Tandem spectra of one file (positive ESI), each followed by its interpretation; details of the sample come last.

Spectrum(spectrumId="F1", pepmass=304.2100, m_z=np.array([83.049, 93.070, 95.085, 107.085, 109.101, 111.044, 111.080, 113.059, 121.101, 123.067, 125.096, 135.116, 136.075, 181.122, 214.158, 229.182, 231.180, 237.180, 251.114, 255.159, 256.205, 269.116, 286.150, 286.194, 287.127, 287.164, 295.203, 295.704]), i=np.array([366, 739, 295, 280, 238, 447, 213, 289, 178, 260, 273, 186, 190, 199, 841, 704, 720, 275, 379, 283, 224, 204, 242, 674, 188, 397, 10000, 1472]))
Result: Not annotated. It comes off at 8.4 min.

Spectrum(spectrumId="F2", pepmass=293.1739, chargeState="1+", m_z=np.array([81.070, 85.065, 91.054, 93.070, 95.085, 105.070, 107.085, 109.065, 109.101, 119.085, 121.101, 133.101, 135.080, 145.101, 147.117, 157.101, 159.116, 173.096, 173.132, 187.112, 187.148, 215.143, 233.153, 247.169, 257.153, 275.164, 275.199, 293.173]), i=np.array([2373, 2161, 3728, 1813, 2874, 1674, 2715, 2157, 2094, 2339, 2134, 2517, 2085, 2333, 1731, 1774, 1993, 1716, 4407, 1736, 1677, 2258, 1643, 1738, 2435, 5674, 2935, 10000]), assignment=["C6H9+", "C5H9O+", "C7H7+", "C7H9+", "C7H11+", "C8H9+", "C8H11+", "C7H9O+", "C8H13+", "C9H11+", "", "", "C9H11O+", "", "C11H15+", "C12H13+", "C12H15+", "C12H13O+", "C13H17+", "C13H15O+", "C14H19+", "C15H19O+ loss of C2H6O3", "C15H21O2+ loss of C2H4O2", "C16H23O2+ loss of CH2O2", "C17H21O2+ loss of 2 H2O", "C17H23O3+ loss of H2O", "", "C17H25O4+ (precursor)"])
Result: The ion is C17H25O4+. Confidence 0.99. It comes off at 8.4 min.

Spectrum(spectrumId="F3", pepmass=331.1900, chargeState="1+", m_z=np.array([81.070, 93.070, 95.049, 95.085, 105.070, 107.085, 109.065, 109.101, 119.085, 121.101, 133.101, 135.080, 145.100, 154.122, 157.101, 159.080, 171.149, 173.095, 225.127, 267.172, 271.169, 285.184, 295.168, 298.081, 313.108, 313.142, 313.179, 331.188]), i=np.array([1011, 788, 705, 898, 714, 1078, 818, 707, 905, 731, 812, 944, 844, 2476, 1055, 720, 1908, 763, 743, 771, 933, 1552, 1146, 995, 1667, 806, 2661, 10000]), assignment=["C6H9+", "C7H9+", "C6H7O+", "C7H11+", "C8H9+", "C8H11+", "C7H9O+", "C8H13+", "C9H11+", "", "", "C9H11O+", "", "", "C12H13+", "C11H11O+", "", "C12H13O+", "C16H17O+", "", "C18H23O2+ loss of C2H4O2", "C19H25O2+ loss of CH2O2", "C20H23O2+ loss of 2 H2O", "", "", "", "C20H25O3+ loss of H2O", "C20H27O4+ (precursor)"])
Result: The ion is C20H27O4+. Confidence 0.97. It comes off at 8.4 min.

Spectrum(spectrumId="F4", pepmass=307.1896, chargeState="1+", m_z=np.array([81.070, 93.070, 95.085, 107.085, 109.065, 109.101, 119.085, 121.101, 123.080, 123.117, 131.085, 133.101, 135.080, 145.101, 147.117, 159.117, 173.132, 187.111, 189.127, 205.122, 229.158, 231.138, 243.174, 247.169, 261.185, 271.168, 289.179, 307.188]), i=np.array([1978, 1610, 2418, 3018, 1943, 1810, 2200, 1635, 1729, 1517, 1510, 2046, 1604, 1761, 1720, 1851, 1403, 2183, 1611, 2391, 1425, 1418, 1479, 2004, 1638, 2656, 5293, 10000]), assignment=["C6H9+", "C7H9+", "C7H11+", "C8H11+", "C7H9O+", "C8H13+", "C9H11+", "", "C8H11O+", "", "C10H11+", "", "C9H11O+", "", "C11H15+", "C12H15+", "C13H17+", "C13H15O+", "C13H17O+", "", "C16H21O+ loss of C2H6O3", "", "C17H23O+ loss of CH2O2 + H2O", "", "C17H25O2+ loss of CH2O2", "C18H23O2+ loss of 2 H2O", "C18H25O3+ loss of H2O", "C18H27O4+ (precursor)"])
Result: Level 3: related to the [M+H-H2O]+ ion of 12,15-dihydroxy-7-methyl-8-oxabicyclo[11.3.0]hexadeca-2,10-dien-9-one, CC1CCCC=CC2CC(O)CC2C(O)C=CC(=O)O1, with +C2H4O (+44.0262 Da). Ion formula C18H27O4+. The link is tentative. It comes off at 8.5 min.

Spectrum(spectrumId="F5", pepmass=319.1898, chargeState="1+", m_z=np.array([81.070, 93.070, 95.085, 105.070, 107.085, 109.064, 109.101, 119.085, 121.065, 121.101, 133.101, 135.080, 137.059, 145.101, 149.096, 153.091, 157.101, 159.116, 163.075, 163.111, 165.010, 181.085, 205.121, 273.184, 283.168, 301.142, 301.179, 319.189]), i=np.array([3115, 2683, 2113, 1812, 2770, 1847, 2097, 2664, 2990, 2058, 3045, 4416, 2063, 2772, 1831, 2890, 1916, 3474, 2535, 1840, 2699, 3230, 1808, 2480, 2696, 2389, 5623, 10000]), assignment=["C6H9+", "C7H9+", "C7H11+", "C8H9+", "C8H11+", "C7H9O+", "C8H13+", "C9H11+", "C8H9O+", "", "", "C9H11O+", "C8H9O2+", "", "C10H13O+", "C9H13O2+", "C12H13+", "C12H15+", "C10H11O2+", "C11H15O+", "", "C10H13O3+", "C13H17O2+", "C18H25O2+ loss of CH2O2", "C19H23O2+ loss of 2 H2O", "", "C19H25O3+ loss of H2O", "C19H27O4+ (precursor)"])
Result: The ion is C19H27O4+. Confidence 1.00. It comes off at 8.3 min.

Spectrum(spectrumId="F6", pepmass=249.1482, chargeState="1+", m_z=np.array([93.069, 95.049, 95.085, 105.070, 107.085, 119.085, 121.101, 133.101, 135.080, 143.085, 145.101, 147.080, 147.116, 157.101, 159.116, 161.096, 161.132, 171.116, 173.095, 175.075, 175.111, 185.132, 189.091, 189.127, 191.107, 203.143, 231.137, 249.147]), i=np.array([1372, 4048, 1312, 1489, 2233, 2252, 1274, 1646, 1622, 1646, 2216, 1724, 1893, 1659, 1410, 1737, 1766, 1567, 1505, 1342, 1936, 2375, 2393, 3311, 1692, 4099, 7134, 10000]), assignment=["C7H9+", "C6H7O+", "C7H11+", "C8H9+", "C8H11+", "C9H11+", "", "", "C9H11O+", "C11H11+", "", "C10H11O+", "C11H15+", "C12H13+ loss of C3H8O3", "C12H15+ loss of C3H6O3", "C11H13O+ loss of C4H8O2", "C12H17+ loss of C3H4O3", "C13H15+ loss of C2H6O3", "C12H13O+ loss of C3H8O2", "C11H11O2+ loss of C4H10O", "C12H15O+ loss of C3H6O2", "C14H17+ loss of CH2O2 + H2O", "C12H13O2+ loss of C3H8O", "C13H17O+ loss of C2H4O2", "C12H15O2+ loss of C3H6O", "C14H19O+ loss of CH2O2", "C15H19O2+ loss of H2O", "C15H21O3+ (precursor)"])
Result: Ion C15H21O3+, likely [M+H]+ of C15H20O3; structure open. Confidence 0.81. It comes off at 8.2 min.

Spectrum(spectrumId="F7", pepmass=241.1431, chargeState="1+", m_z=np.array([81.070, 93.070, 95.085, 97.064, 107.085, 109.101, 119.085, 121.101, 123.080, 125.096, 133.101, 135.116, 145.101, 153.091, 153.127, 159.116, 161.096, 163.111, 165.091, 167.070, 177.127, 179.106, 181.086, 181.122, 195.137, 205.122, 223.132, 241.142]), i=np.array([1010, 1184, 1469, 595, 3403, 1083, 1769, 10000, 1482, 3833, 940, 9614, 1683, 649, 1301, 1582, 731, 4875, 1195, 714, 2522, 695, 603, 3452, 899, 5430, 4426, 6772]), assignment=["C6H9+", "C7H9+", "C7H11+", "C6H9O+", "C8H11+", "C8H13+", "C9H11+", "", "C8H11O+", "C8H13O+", "", "C10H15+", "", "C9H13O2+ loss of C4H8O2", "C10H17O+ loss of C3H4O3", "C12H15+ loss of CH6O4", "C11H13O+ loss of C2H8O3", "C11H15O+ loss of C2H6O3", "C10H13O2+ loss of C3H8O2", "C9H11O3+ loss of C4H10O", "C12H17O+ loss of CH2O2 + H2O", "C11H15O2+ loss of C2H6O2", "C10H13O3+ loss of C3H8O", "C11H17O2+ loss of C2H4O2", "C12H19O2+ loss of CH2O2", "C13H17O2+ loss of 2 H2O", "C13H19O3+ loss of H2O", "C13H21O4+ (precursor)"])
Result: Ion C13H21O4+, likely [M+H]+ of C13H20O4; structure open. Confidence 0.96. It comes off at 8.3 min.

Spectrum(spectrumId="F8", pepmass=349.2005, chargeState="1+", m_z=np.array([81.070, 93.070, 95.049, 95.085, 97.065, 105.070, 107.085, 109.065, 109.101, 119.085, 121.101, 123.080, 131.085, 133.101, 135.080, 145.101, 157.101, 159.116, 171.116, 173.132, 201.127, 213.127, 231.137, 285.184, 303.193, 313.179, 331.189, 349.198]), i=np.array([1554, 1376, 1305, 1732, 1307, 1934, 2181, 1539, 1533, 1539, 1442, 1327, 1317, 1656, 1615, 1885, 1793, 1527, 1658, 1429, 1921, 1804, 2019, 2385, 1433, 2649, 4084, 10000]), assignment=["C6H9+", "C7H9+", "C6H7O+", "C7H11+", "C6H9O+", "C8H9+", "C8H11+", "C7H9O+", "C8H13+", "C9H11+", "", "C8H11O+", "C10H11+", "", "C9H11O+", "", "C12H13+", "C12H15+", "C13H15+", "C13H17+", "C14H17O+", "C15H17O+", "C15H19O2+", "C19H25O2+ loss of CH2O2 + H2O", "", "C20H25O3+ loss of 2 H2O", "C20H27O4+ loss of H2O", "C20H29O5+ (precursor)"])
Result: Ion C20H29O5+, likely [M+H]+ of C20H28O5; structure open. Confidence 0.87. It comes off at 8.4 min.

Spectrum(spectrumId="F9", pepmass=319.1898, chargeState="1+", m_z=np.array([81.070, 93.070, 95.085, 105.070, 107.085, 109.065, 109.101, 119.085, 121.101, 123.080, 131.085, 133.101, 135.080, 145.101, 147.117, 149.096, 157.101, 159.116, 163.111, 171.116, 185.132, 255.174, 259.169, 273.184, 283.168, 301.179, 301.215, 319.189]), i=np.array([1407, 1722, 2079, 1642, 2170, 1464, 1572, 2080, 1746, 1356, 1591, 1608, 1356, 2380, 1561, 2268, 1801, 1938, 1508, 1460, 1249, 1422, 1348, 2986, 1963, 4370, 1583, 10000]), assignment=["C6H9+", "C7H9+", "C7H11+", "C8H9+", "C8H11+", "C7H9O+", "C8H13+", "C9H11+", "", "C8H11O+", "C10H11+", "", "C9H11O+", "", "C11H15+", "C10H13O+", "C12H13+", "C12H15+", "C11H15O+", "C13H15+", "C14H17+", "C18H23O+ loss of CH2O2 + H2O", "C17H23O2+ loss of C2H4O2", "C18H25O2+ loss of CH2O2", "C19H23O2+ loss of 2 H2O", "C19H25O3+ loss of H2O", "", "C19H27O4+ (precursor)"])
Result: The ion is C19H27O4+. Confidence 1.00. It comes off at 8.5 min.

Spectrum(spectrumId="F10", pepmass=293.1739, chargeState="1+", m_z=np.array([81.070, 93.070, 95.085, 105.070, 107.085, 109.065, 109.101, 119.085, 121.101, 123.080, 131.085, 133.101, 135.080, 145.101, 147.117, 149.096, 159.117, 173.096, 173.132, 215.143, 229.158, 233.152, 247.169, 257.153, 261.148, 275.163, 275.199, 293.173]), i=np.array([1646, 2247, 2537, 1956, 3152, 1835, 2942, 2185, 2441, 1964, 2316, 1790, 1987, 2161, 2239, 1765, 2035, 1617, 2148, 1769, 2169, 2063, 2935, 1932, 1809, 4844, 2340, 10000]), assignment=["C6H9+", "C7H9+", "C7H11+", "C8H9+", "C8H11+", "C7H9O+", "C8H13+", "C9H11+", "", "C8H11O+", "C10H11+", "", "C9H11O+", "", "C11H15+", "C10H13O+", "C12H15+", "C12H13O+", "", "C15H19O+ loss of C2H6O3", "C16H21O+ loss of CH2O2 + H2O", "C15H21O2+ loss of C2H4O2", "C16H23O2+ loss of CH2O2", "C17H21O2+ loss of 2 H2O", "", "C17H23O3+ loss of H2O", "", "C17H25O4+ (precursor)"])
Result: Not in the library, but it fragments like parthenolide (C=C1C(=O)OC2C1CCC(C)=CCCC1(C)OC21) offset by +44.0262 = +C2H4O. That gives C17H24O4 ([M+H]+). Treat the relationship as a lead only. It comes off at 8.3 min.

Spectrum(spectrumId="F11", pepmass=331.1900, chargeState="1+", m_z=np.array([81.070, 93.070, 95.085, 105.070, 107.085, 109.065, 109.101, 119.085, 131.085, 133.101, 145.064, 145.101, 159.080, 159.116, 161.096, 171.116, 187.112, 197.131, 215.107, 225.128, 253.158, 267.173, 271.168, 285.184, 295.168, 313.142, 313.179, 331.189]), i=np.array([690, 652, 915, 619, 1000, 670, 733, 785, 829, 767, 815, 928, 745, 670, 654, 728, 649, 628, 662, 649, 638, 842, 854, 1249, 946, 1056, 2593, 10000]), assignment=["C6H9+", "C7H9+", "C7H11+", "C8H9+", "C8H11+", "C7H9O+", "C8H13+", "C9H11+", "C10H11+", "", "C10H9O+", "", "C11H11O+", "C12H15+", "C11H13O+", "C13H15+", "C13H15O+", "C15H17+", "C14H15O2+", "", "C18H21O+ loss of C2H6O3", "C19H23O+ loss of CH2O2 + H2O", "C18H23O2+ loss of C2H4O2", "C19H25O2+ loss of CH2O2", "C20H23O2+ loss of 2 H2O", "", "C20H25O3+ loss of H2O", "C20H27O4+ (precursor)"])
Result: The ion is C20H27O4+. Confidence 1.00. It comes off at 8.3 min.

Spectrum(spectrumId="F12", pepmass=332.2213, chargeState="1+", m_z=np.array([81.070, 85.065, 91.054, 99.044, 107.085, 109.064, 119.085, 127.075, 132.044, 137.096, 145.101, 159.116, 187.111, 213.127, 230.153, 231.138, 248.164, 265.179, 269.153, 283.106, 286.182, 290.209, 291.155, 297.149, 314.179, 314.211, 315.159, 332.221]), i=np.array([228, 10000, 151, 168, 166, 136, 180, 191, 251, 135, 147, 136, 144, 167, 1436, 220, 6675, 142, 176, 139, 212, 243, 487, 241, 277, 681, 574, 9087]), assignment=["", "C5H9O+", "", "", "", "", "", "", "", "", "", "", "", "", "C15H20NO+", "", "C15H22NO2+ loss of C5H8O", "", "", "", "", "", "", "", "", "C20H28NO2+ loss of H2O", "", "C20H30NO3+ (precursor)"])
Result: The ion is C20H30NO3+. Confidence 1.00. It comes off at 8.3 min.

Spectrum(spectrumId="F13", pepmass=333.2052, chargeState="1+", m_z=np.array([81.070, 93.070, 95.085, 105.070, 107.085, 109.064, 109.101, 119.085, 121.101, 123.080, 131.085, 133.101, 135.080, 145.101, 159.117, 161.096, 173.132, 213.127, 269.188, 273.149, 287.163, 287.199, 292.018, 297.147, 297.183, 315.157, 315.194, 333.204]), i=np.array([1619, 1619, 1564, 1334, 2150, 1549, 1936, 2610, 1455, 1516, 1426, 1548, 1189, 1963, 1713, 1225, 1562, 1652, 1327, 1215, 1550, 2573, 1735, 1196, 1737, 2551, 3867, 10000]), assignment=["C6H9+", "C7H9+", "C7H11+", "C8H9+", "C8H11+", "C7H9O+", "C8H13+", "C9H11+", "", "C8H11O+", "C10H11+", "", "C9H11O+", "", "C12H15+", "C11H13O+", "C13H17+", "C15H17O+", "C19H25O+ loss of CH2O2 + H2O", "", "C18H23O3+ loss of C2H6O", "C19H27O2+ loss of CH2O2", "", "", "C20H25O2+ loss of 2 H2O", "", "C20H27O3+ loss of H2O", "C20H29O4+ (precursor)"])
Result: Ion C20H29O4+, likely [M+H]+ of C20H28O4; structure open. Confidence 0.88. It comes off at 8.5 min.

Spectrum(spectrumId="F14", pepmass=207.1377, chargeState="1+", m_z=np.array([81.070, 91.054, 93.070, 95.049, 95.085, 105.070, 107.085, 109.064, 109.101, 111.080, 119.085, 121.101, 123.080, 133.101, 139.075, 147.080, 147.117, 149.096, 151.075, 151.111, 161.096, 161.132, 165.091, 165.127, 171.116, 189.091, 189.127, 207.137]), i=np.array([461, 508, 1506, 403, 1133, 1201, 1001, 465, 478, 944, 1156, 718, 1819, 1267, 823, 999, 1609, 790, 528, 3865, 591, 1119, 513, 1212, 486, 592, 1603, 10000]), assignment=["C6H9+", "C7H7+", "C7H9+", "C6H7O+", "C7H11+", "C8H9+", "C8H11+", "C7H9O+ loss of C6H10O", "C8H13+ loss of C5H6O2", "C7H11O+ loss of C6H8O", "C9H11+ loss of C4H8O2", "", "C8H11O+ loss of C5H8O", "", "C8H11O2+ loss of C5H8", "C10H11O+ loss of C3H8O", "C11H15+ loss of C2H4O2", "C10H13O+ loss of C3H6O", "C9H11O2+ loss of C4H8", "C10H15O+ loss of C3H4O", "C11H13O+ loss of C2H6O", "C12H17+ loss of CH2O2", "C10H13O2+ loss of C3H6", "C11H17O+ loss of C2H2O", "C13H15+ loss of 2 H2O", "", "C13H17O+ loss of H2O", "C13H19O2+ (precursor)"])
Result: The ion is C13H19O2+. Confidence 1.00. It comes off at 8.3 min.

Spectrum(spectrumId="F15", pepmass=331.1895, chargeState="1+", m_z=np.array([81.070, 93.070, 95.085, 97.064, 107.085, 109.064, 113.059, 119.085, 121.101, 131.085, 133.101, 135.080, 145.101, 157.101, 159.116, 183.116, 185.133, 197.132, 201.127, 203.106, 211.112, 267.173, 271.169, 285.184, 295.168, 313.142, 313.178, 331.188]), i=np.array([885, 668, 699, 776, 699, 730, 10000, 856, 897, 663, 736, 836, 927, 815, 608, 658, 629, 651, 589, 811, 651, 1025, 909, 1194, 720, 728, 2607, 9194]), assignment=["C6H9+", "C7H9+", "C7H11+", "C6H9O+", "C8H11+", "C7H9O+", "C6H9O2+", "C9H11+", "", "C10H11+", "", "C9H11O+", "", "C12H13+", "C12H15+", "C14H15+", "C14H17+", "C15H17+", "C14H17O+", "C13H15O2+", "C15H15O+", "C19H23O+ loss of CH2O2 + H2O", "C18H23O2+ loss of C2H4O2", "C19H25O2+ loss of CH2O2", "C20H23O2+ loss of 2 H2O", "", "C20H25O3+ loss of H2O", "C20H27O4+ (precursor)"])
Result: The ion is C20H27O4+. Confidence 1.00. It comes off at 8.6 min.

Spectrum(spectrumId="F16", pepmass=289.1789, chargeState="1+", m_z=np.array([81.070, 95.085, 107.085, 109.064, 109.101, 119.085, 133.101, 135.080, 145.101, 151.075, 157.101, 159.116, 169.100, 171.116, 173.096, 183.117, 185.132, 187.111, 189.127, 213.126, 229.122, 229.158, 243.137, 243.174, 253.158, 271.132, 271.169, 289.179]), i=np.array([1345, 1768, 1515, 1508, 1407, 1550, 1407, 1619, 2129, 2625, 1375, 1672, 1237, 1349, 1517, 1188, 1375, 1914, 1201, 1311, 1565, 2489, 1548, 2317, 1414, 2283, 7783, 10000]), assignment=["C6H9+", "C7H11+", "C8H11+", "C7H9O+", "C8H13+", "C9H11+", "", "C9H11O+", "", "C9H11O2+", "C12H13+", "C12H15+", "C13H13+", "C13H15+", "C12H13O+", "C14H15+", "C14H17+", "C13H15O+", "C13H17O+", "C15H17O+ loss of C3H8O2", "C15H17O2+ loss of C3H8O", "C16H21O+ loss of C2H4O2", "C16H19O2+ loss of C2H6O", "C17H23O+ loss of CH2O2", "C18H21O+ loss of 2 H2O", "", "C18H23O2+ loss of H2O", "C18H25O3+ (precursor)"])
Result: The ion is C18H25O3+. Confidence 0.99. It comes off at 8.4 min.
Candidates for C18H24O3 [M+H]+, with the chance of each: CC(=O)C=CC=C(C)C=CC1=C(C)C(=O)C(O)CC1(C)C (0.10); other (0.90)

Spectrum(spectrumId="F17", pepmass=266.1745, chargeState="1+", m_z=np.array([95.086, 99.080, 100.112, 105.070, 119.086, 121.065, 136.075, 138.091, 143.118, 145.101, 147.117, 176.106, 177.115, 185.131, 189.127, 191.106, 192.138, 202.130, 203.142, 206.125, 208.133, 220.141, 225.196, 231.137, 234.148, 248.166, 249.148, 266.174]), i=np.array([196, 1064, 1013, 301, 284, 216, 1232, 197, 208, 225, 234, 554, 630, 313, 274, 221, 1289, 190, 328, 219, 255, 324, 5029, 822, 9712, 310, 1030, 10000]), assignment=["", "C6H11O+", "C6H14N+", "", "", "", "C8H10NO+", "", "", "", "", "C11H14NO+ loss of C4H10O2", "", "", "", "", "C12H18NO+ loss of C3H6O2", "", "", "", "", "", "", "C15H19O2+ loss of H2O + NH3", "C14H20NO2+ loss of CH4O", "", "C15H21O3+ loss of NH3", "C15H24NO3+ (precursor)"])
Result: The ion is C15H24NO3+. Confidence 1.00. It comes off at 8.4 min.

Spectrum(spectrumId="F18", pepmass=351.2161, chargeState="1+", m_z=np.array([81.070, 93.070, 95.085, 105.070, 107.085, 109.064, 109.101, 119.085, 121.101, 123.080, 123.116, 133.101, 135.081, 145.101, 147.117, 149.096, 159.116, 171.116, 173.132, 175.111, 177.127, 205.121, 235.132, 287.199, 315.194, 333.168, 333.204, 351.214]), i=np.array([3076, 2441, 2866, 2385, 4314, 2585, 2856, 3821, 2615, 2301, 1996, 2930, 2240, 2458, 2413, 2411, 4119, 3052, 3838, 2046, 2690, 2065, 5352, 2981, 3728, 2332, 7021, 10000]), assignment=["C6H9+", "C7H9+", "C7H11+", "C8H9+", "C8H11+", "C7H9O+", "C8H13+", "C9H11+", "", "C8H11O+", "C9H15+", "", "C9H11O+", "", "C11H15+", "C10H13O+", "C12H15+", "C13H15+", "C13H17+", "C12H15O+", "C12H17O+", "C13H17O2+", "C14H19O3+", "C19H27O2+ loss of CH2O2 + H2O", "C20H27O3+ loss of 2 H2O", "", "C20H29O4+ loss of H2O", "C20H31O5+ (precursor)"])
Result: The ion is C20H31O5+. Confidence 1.00. It comes off at 8.6 min.

Spectrum(spectrumId="F19", pepmass=396.2372, chargeState="1+", m_z=np.array([83.049, 95.085, 121.101, 133.101, 145.101, 159.116, 161.132, 187.111, 199.147, 201.127, 203.143, 205.122, 221.153, 229.122, 231.101, 241.158, 245.153, 247.132, 259.168, 269.152, 287.162, 305.174, 315.194, 329.173, 347.184, 355.188, 361.200, 379.214]), i=np.array([269, 249, 1367, 313, 286, 1432, 615, 366, 389, 762, 272, 718, 2092, 939, 338, 492, 909, 1031, 671, 526, 642, 338, 264, 580, 10000, 278, 632, 343]), assignment=["", "", "", "", "", "C12H15+", "C12H17+", "", "", "C14H17O+", "", "C13H17O2+", "C14H21O2+", "", "", "", "C16H21O2+", "C15H19O3+", "C17H23O2+", "C18H21O2+", "C18H23O3+", "", "", "C20H25O4+ loss of CH9NO2", "C20H27O5+ loss of CH7NO", "", "C21H29O5+ loss of H2O + NH3", ""])
Result: Ion C21H34NO6+, likely [M+NH4]+ of C21H30O6; structure open. Confidence 0.99. It comes off at 8.5 min.

Spectrum(spectrumId="F20", pepmass=335.1845, chargeState="1+", m_z=np.array([81.070, 85.065, 93.070, 95.049, 95.085, 105.070, 107.085, 109.065, 109.101, 119.085, 121.101, 123.080, 133.101, 135.080, 145.101, 157.101, 159.117, 171.116, 173.132, 271.169, 275.163, 289.179, 299.163, 299.199, 303.158, 317.174, 317.210, 335.183]), i=np.array([1558, 1847, 1583, 1554, 2498, 1852, 2086, 1898, 1804, 2257, 1663, 1886, 2089, 1873, 1680, 1713, 2139, 1729, 1561, 2106, 1631, 2043, 2216, 2393, 2343, 4695, 2539, 10000]), assignment=["C6H9+", "C5H9O+", "C7H9+", "C6H7O+", "C7H11+", "C8H9+", "C8H11+", "C7H9O+", "C8H13+", "C9H11+", "", "C8H11O+", "", "C9H11O+", "", "C12H13+", "C12H15+", "C13H15+", "C13H17+", "C18H23O2+ loss of CH2O2 + H2O", "C17H23O3+ loss of C2H4O2", "C18H25O3+ loss of CH2O2", "C19H23O3+ loss of 2 H2O", "", "C18H23O4+ loss of CH4O", "C19H25O4+ loss of H2O", "", "C19H27O5+ (precursor)"])
Result: The ion is C19H27O5+. Confidence 1.00. It comes off at 8.3 min.

Spectrum(spectrumId="F21", pepmass=349.2003, chargeState="1+", m_z=np.array([81.070, 93.070, 95.085, 105.070, 107.085, 109.065, 109.101, 119.085, 121.064, 121.101, 123.080, 131.085, 133.101, 135.080, 145.101, 147.116, 149.096, 157.101, 159.117, 161.096, 171.117, 173.095, 187.112, 231.138, 285.184, 313.178, 331.190, 349.198]), i=np.array([1787, 1727, 2195, 1864, 2488, 1440, 2057, 1858, 1357, 1904, 1681, 1655, 1946, 1763, 2032, 1307, 1490, 1986, 2098, 1423, 1561, 1676, 1442, 1299, 3042, 4578, 7681, 10000]), assignment=["C6H9+", "C7H9+", "C7H11+", "C8H9+", "C8H11+", "", "C8H13+", "C9H11+", "", "", "", "C10H11+", "", "C9H11O+", "", "C11H15+", "C10H13O+", "C12H13+", "C12H15+", "C11H13O+", "C13H15+", "C12H13O+", "", "", "C19H25O2+ loss of CH2O2 + H2O", "C20H25O3+ loss of 2 H2O", "C20H27O4+ loss of H2O", "C20H29O5+ (precursor)"])
Result: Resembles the [M+H]+ spectrum of 3,8,12,16-tetramethyl-7,18-dioxatricyclo[13.3.0.06,8]octadeca-2,11,15-trien-17-one (CC1=CCCC2(C)OC2CCC(C)=CC2OC(=O)C(C)=C2CC1, m/z 317.2111); the precursor differs by +O2. That gives C20H28O5 ([M+H]+). Treat the relationship as a lead only. It comes off at 8.3 min.

Spectrum(spectrumId="F22", pepmass=347.1846, chargeState="1+", m_z=np.array([81.070, 93.070, 95.085, 105.069, 107.085, 109.065, 109.101, 119.085, 121.101, 133.101, 135.080, 145.100, 157.101, 159.116, 173.096, 173.132, 187.111, 193.085, 269.152, 283.168, 287.163, 301.178, 311.162, 311.199, 315.158, 329.173, 329.211, 347.182]), i=np.array([1081, 1042, 1268, 1024, 1318, 1318, 1053, 1055, 1302, 1157, 1088, 1204, 1008, 905, 912, 918, 909, 983, 1021, 1627, 1187, 1943, 1527, 888, 898, 3516, 1428, 10000]), assignment=["C6H9+", "C7H9+", "C7H11+", "C8H9+", "C8H11+", "C7H9O+", "C8H13+", "C9H11+", "", "", "C9H11O+", "", "C12H13+", "C12H15+", "C12H13O+", "C13H17+", "C13H15O+", "C11H13O3+", "C18H21O2+ loss of C2H6O3", "C19H23O2+ loss of CH2O2 + H2O", "C18H23O3+ loss of C2H4O2", "C19H25O3+ loss of CH2O2", "C20H23O3+ loss of 2 H2O", "", "C19H23O4+ loss of CH4O", "C20H25O4+ loss of H2O", "", "C20H27O5+ (precursor)"])
Result: The ion is C20H27O5+. Confidence 1.00. It comes off at 8.7 min.
